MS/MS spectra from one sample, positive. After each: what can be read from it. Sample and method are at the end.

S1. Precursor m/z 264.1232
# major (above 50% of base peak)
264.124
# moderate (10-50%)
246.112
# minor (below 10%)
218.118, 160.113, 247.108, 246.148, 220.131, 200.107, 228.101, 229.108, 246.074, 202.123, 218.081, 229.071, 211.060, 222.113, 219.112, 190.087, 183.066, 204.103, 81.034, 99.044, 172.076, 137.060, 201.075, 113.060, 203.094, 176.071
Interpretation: Composition C14H18NO4+; not identified further. Elutes at 120 s.
Peak assignments: 81.034 = C5H5O+ loss of C9H13NO3; 99.044 = C5H7O2+ loss of C9H11NO2; 113.060 = C6H9O2+ loss of C8H9NO2; 137.060 = C8H9O2+ loss of C6H9NO2; 160.113 = C11H14N+ loss of C3H4O4; 172.076 = C11H10NO+ loss of C3H8O3; 183.066 = C9H11O4+ loss of C5H7N; 190.087 = C11H12NO2+ loss of C3H6O2; 200.107 = C13H14NO+ loss of CH2O2 + H2O; 202.123 = C13H16NO+ loss of CH2O3; 204.103 = C12H14NO2+ loss of C2H4O2; 218.081 = C12H12NO3+ loss of C2H6O; 218.118 = C13H16NO2+ loss of CH2O2; 222.113 = C12H16NO3+ loss of C2H2O; 228.101 = C14H14NO2+ loss of 2 H2O; 246.112 = C14H16NO3+ loss of H2O; 264.124 = C14H18NO4+ (precursor)

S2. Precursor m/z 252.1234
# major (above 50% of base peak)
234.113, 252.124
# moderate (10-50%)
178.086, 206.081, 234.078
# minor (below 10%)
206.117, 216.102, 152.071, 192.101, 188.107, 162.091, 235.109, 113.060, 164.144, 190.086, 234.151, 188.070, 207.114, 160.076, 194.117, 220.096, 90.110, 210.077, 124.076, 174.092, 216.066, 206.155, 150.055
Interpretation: C13H18NO4+; most likely C13H17NO4 as [M+H]+. No structure assigned. Elutes at 129 s.
Peak assignments: 113.060 = C6H9O2+ loss of C7H9NO2; 152.071 = C8H10NO2+ loss of C5H8O2; 162.091 = C10H12NO+ loss of C3H6O3; 164.144 = C11H18N+ loss of C2O4; 178.086 = C10H12NO2+ loss of C3H6O2; 188.107 = C12H14NO+ loss of CH2O2 + H2O; 190.086 = C11H12NO2+ loss of C2H6O2; 192.101 = C11H14NO2+ loss of C2H4O2; 206.081 = C11H12NO3+ loss of C2H6O; 206.117 = C12H16NO2+ loss of CH2O2; 216.102 = C13H14NO2+ loss of 2 H2O; 234.113 = C13H16NO3+ loss of H2O; 252.124 = C13H18NO4+ (precursor)

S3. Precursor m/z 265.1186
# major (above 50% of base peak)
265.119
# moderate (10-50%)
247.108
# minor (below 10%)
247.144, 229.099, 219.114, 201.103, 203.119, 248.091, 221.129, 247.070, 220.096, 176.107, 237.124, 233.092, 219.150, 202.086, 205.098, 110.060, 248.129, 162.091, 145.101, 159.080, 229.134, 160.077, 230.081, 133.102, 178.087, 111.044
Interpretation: Composition C13H17N2O4+; not identified further. Elutes at 132 s.
Peak assignments: 110.060 = C6H8NO+ loss of C7H9NO3; 162.091 = C10H12NO+ loss of C3H5NO3; 176.107 = C11H14NO+ loss of C2H3NO3; 201.103 = C12H13N2O+ loss of CH2O2 + H2O; 202.086 = C12H12NO2+ loss of CH5NO2; 203.119 = C12H15N2O+ loss of CH2O3; 205.098 = C11H13N2O2+ loss of C2H4O2; 219.114 = C12H15N2O2+ loss of CH2O2; 220.096 = C12H14NO3+ loss of CH3NO; 221.129 = C12H17N2O2+ loss of CO2; 233.092 = C12H13N2O3+ loss of CH4O; 237.124 = C12H17N2O3+ loss of CO; 247.108 = C13H15N2O3+ loss of H2O; 248.091 = C13H14NO4+ loss of NH3; 265.119 = C13H17N2O4+ (precursor)

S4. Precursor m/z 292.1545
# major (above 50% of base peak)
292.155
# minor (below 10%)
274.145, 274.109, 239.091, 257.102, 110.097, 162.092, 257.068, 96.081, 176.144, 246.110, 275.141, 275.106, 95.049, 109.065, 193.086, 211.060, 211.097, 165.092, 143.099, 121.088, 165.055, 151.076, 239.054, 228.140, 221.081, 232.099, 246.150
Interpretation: Composition C16H22NO4+; not identified further. Elutes at 133 s.
Peak assignments: 95.049 = C6H7O+ loss of C10H15NO3; 96.081 = C6H10N+ loss of C10H12O4; 109.065 = C7H9O+ loss of C9H13NO3; 110.097 = C7H12N+ loss of C9H10O4; 121.088 = C8H11N+•; 151.076 = C9H11O2+ loss of C7H11NO2; 162.092 = C10H12NO+ loss of C6H10O3; 165.055 = C9H9O3+ loss of C7H13NO; 165.092 = C10H13O2+ loss of C6H9NO2; 176.144 = C12H18N+ loss of C4H4O4; 193.086 = C11H13O3+ loss of C5H9NO; 211.097 = C11H15O4+ loss of C5H7N; 221.081 = C12H13O4+ loss of C4H9N; 274.145 = C16H20NO3+ loss of H2O; 292.155 = C16H22NO4+ (precursor)

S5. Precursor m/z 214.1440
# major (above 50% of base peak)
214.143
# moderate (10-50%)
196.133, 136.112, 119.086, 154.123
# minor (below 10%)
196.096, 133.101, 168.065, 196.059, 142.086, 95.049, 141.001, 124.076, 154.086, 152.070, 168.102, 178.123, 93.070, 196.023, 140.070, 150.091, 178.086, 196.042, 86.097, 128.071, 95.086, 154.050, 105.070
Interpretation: Composition C11H20NO3+; not identified further. Elutes at 134 s.
Peak assignments: 86.097 = C5H12N+ loss of C6H8O3; 93.070 = C7H9+ loss of C4H11NO3; 95.049 = C6H7O+ loss of C5H13NO2; 95.086 = C7H11+ loss of C4H9NO3; 105.070 = C8H9+ loss of C3H11NO3; 119.086 = C9H11+ loss of C2H9NO3; 124.076 = C7H10NO+ loss of C4H10O2; 128.071 = C6H10NO2+ loss of C5H10O; 133.101 = C10H13+ loss of CH7NO3; 136.112 = C9H14N+ loss of C2H6O3; 140.070 = C7H10NO2+ loss of C4H10O; 142.086 = C7H12NO2+ loss of C4H8O; 150.091 = C9H12NO+ loss of C2H8O2; 152.070 = C8H10NO2+ loss of C3H10O; 154.086 = C8H12NO2+ loss of C3H8O; 154.123 = C9H16NO+ loss of C2H4O2; 168.102 = C9H14NO2+ loss of C2H6O; 178.123 = C11H16NO+ loss of 2 H2O; 196.133 = C11H18NO2+ loss of H2O; 214.143 = C11H20NO3+ (precursor)

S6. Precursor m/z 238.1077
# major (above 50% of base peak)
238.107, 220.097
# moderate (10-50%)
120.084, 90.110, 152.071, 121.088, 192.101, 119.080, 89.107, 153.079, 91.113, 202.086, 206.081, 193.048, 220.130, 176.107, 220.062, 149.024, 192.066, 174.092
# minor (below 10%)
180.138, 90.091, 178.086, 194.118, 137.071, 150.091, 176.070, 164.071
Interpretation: Composition C12H16NO4+; not identified further. Elutes at 135 s.
Peak assignments: 90.091 = C4H12NO+ loss of C8H4O3; 149.024 = C8H5O3+ loss of C4H11NO; 150.091 = C9H12NO+ loss of C3H4O3; 152.071 = C8H10NO2+ loss of C4H6O2; 153.079 = C8H11NO2+•; 164.071 = C9H10NO2+ loss of C3H6O2; 174.092 = C11H12NO+ loss of CH2O2 + H2O; 176.070 = C10H10NO2+ loss of C2H6O2; 176.107 = C11H14NO+ loss of CH2O3; 178.086 = C10H12NO2+ loss of C2H4O2; 192.066 = C10H10NO3+ loss of C2H6O; 192.101 = C11H14NO2+ loss of CH2O2; 194.118 = C11H16NO2+ loss of CO2; 202.086 = C12H12NO2+ loss of 2 H2O; 206.081 = C11H12NO3+ loss of CH4O; 220.097 = C12H14NO3+ loss of H2O; 238.107 = C12H16NO4+ (precursor)

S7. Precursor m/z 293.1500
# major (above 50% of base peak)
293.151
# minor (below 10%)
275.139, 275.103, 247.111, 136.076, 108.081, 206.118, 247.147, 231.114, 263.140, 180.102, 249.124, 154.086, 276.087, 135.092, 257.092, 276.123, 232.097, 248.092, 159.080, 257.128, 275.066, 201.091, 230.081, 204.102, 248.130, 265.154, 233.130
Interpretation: Composition C15H21N2O4+; not identified further. Elutes at 141 s.
Peak assignments: 108.081 = C7H10N+ loss of C8H11NO4; 135.092 = C8H11N2+ loss of C7H10O4; 136.076 = C8H10NO+ loss of C7H11NO3; 154.086 = C8H12NO2+ loss of C7H9NO2; 159.080 = C11H11O+ loss of C4H10N2O3; 180.102 = C10H14NO2+ loss of C5H7NO2; 201.091 = C13H13O2+ loss of C2H8N2O2; 204.102 = C12H14NO2+ loss of C3H7NO2; 206.118 = C12H16NO2+ loss of C3H5NO2; 230.081 = C13H12NO3+ loss of C2H9NO; 232.097 = C13H14NO3+ loss of C2H7NO; 233.130 = C13H17N2O2+ loss of C2H4O2; 248.092 = C13H14NO4+ loss of C2H7N; 249.124 = C13H17N2O3+ loss of C2H4O; 257.128 = C15H17N2O2+ loss of 2 H2O; 263.140 = C14H19N2O3+ loss of CH2O; 265.154 = C14H21N2O3+ loss of CO; 275.139 = C15H19N2O3+ loss of H2O; 276.123 = C15H18NO4+ loss of NH3; 293.151 = C15H21N2O4+ (precursor)

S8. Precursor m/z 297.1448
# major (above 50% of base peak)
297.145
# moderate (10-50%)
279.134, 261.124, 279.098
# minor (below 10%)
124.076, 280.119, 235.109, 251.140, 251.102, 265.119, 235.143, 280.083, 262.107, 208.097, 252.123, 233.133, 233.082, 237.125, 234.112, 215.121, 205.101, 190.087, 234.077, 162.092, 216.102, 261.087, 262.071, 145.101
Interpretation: Composition C14H21N2O5+; not identified further. Elutes at 142 s.
Peak assignments: 124.076 = C7H10NO+ loss of C7H11NO4; 145.101 = C11H13+ loss of C3H8N2O5; 162.092 = C10H12NO+ loss of C4H9NO4; 190.087 = C11H12NO2+ loss of C3H9NO3; 208.097 = C11H14NO3+ loss of C3H7NO2; 216.102 = C13H14NO2+ loss of CH7NO3; 233.082 = C13H13O4+ loss of CH8N2O; 234.077 = C12H12NO4+ loss of C2H9NO; 234.112 = C13H16NO3+ loss of CH5NO2; 235.143 = C13H19N2O2+ loss of CH2O3; 251.140 = C13H19N2O3+ loss of CH2O2; 252.123 = C13H18NO4+ loss of CH3NO; 261.124 = C14H17N2O3+ loss of 2 H2O; 262.107 = C14H16NO4+ loss of H2O + NH3; 265.119 = C13H17N2O4+ loss of CH4O; 279.134 = C14H19N2O4+ loss of H2O; 297.145 = C14H21N2O5+ (precursor)

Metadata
Source given for the study: environmental samples
Acquired on: Q Exactive
Extract: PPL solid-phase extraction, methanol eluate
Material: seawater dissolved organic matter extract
Time: initial
Setting: dark incubation experiment
Dataset: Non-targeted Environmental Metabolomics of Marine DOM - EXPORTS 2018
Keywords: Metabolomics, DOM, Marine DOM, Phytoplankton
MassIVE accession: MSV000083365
